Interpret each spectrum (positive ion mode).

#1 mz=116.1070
>30%: 70.065 [C4H8N+ loss of C2H6O] 72.044 [C3H6NO+ loss of C3H8] 74.096 [C4H12N+ loss of C2H2O] 98.097 [C6H12N+ loss of H2O] 116.107 [C6H14NO+ precursor]
5-30%: 72.081 [C4H10N+ loss of C2H4O] 73.029 74.938 79.054 81.070 [C6H9+ loss of H2O + NH3] 88.076 [C4H10NO+ loss of C2H4] 96.920
-> The ion is C6H14NO+. Estimated probability 1.00. RT 17.0 min. CE 30.

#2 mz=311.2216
>30%: 293.211 [C18H29O3+ loss of H2O]
5-30%: 71.086 [C5H11+]
-> C18H31O4+; most likely C18H30O4 as [M+H]+. No structure assigned. Likely class: Fatty Acyls. Estimated probability 0.79. RT 17.0 min. CE 30.

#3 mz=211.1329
>30%: 123.080 [C8H11O+ loss of C4H8O2] 153.091 [C9H13O2+ loss of C3H6O] 211.133 [C12H19O3+ precursor]
5-30%: 57.070 [C4H9+] 67.054 [C5H7+] 69.070 [C5H9+] 71.086 [C5H11+] 81.070 [C6H9+] 83.086 [C6H11+] 95.086 [C7H11+] 97.101 [C7H13+] 109.101 [C8H13+] 111.044 [C6H7O2+] 123.116 [C9H15+ loss of C3H4O3] 125.097 [C8H13O+ loss of C4H6O2] 151.111 [C10H15O+ loss of C2H4O2] 165.163 193.122 [C12H17O2+ loss of H2O]
-> The ion is C12H19O3+. Estimated probability 0.99. RT 17.0 min. CE 30.

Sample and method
Instrument: Thermo Q Exactive Orbitrap
Run type: pooled QC
Sample: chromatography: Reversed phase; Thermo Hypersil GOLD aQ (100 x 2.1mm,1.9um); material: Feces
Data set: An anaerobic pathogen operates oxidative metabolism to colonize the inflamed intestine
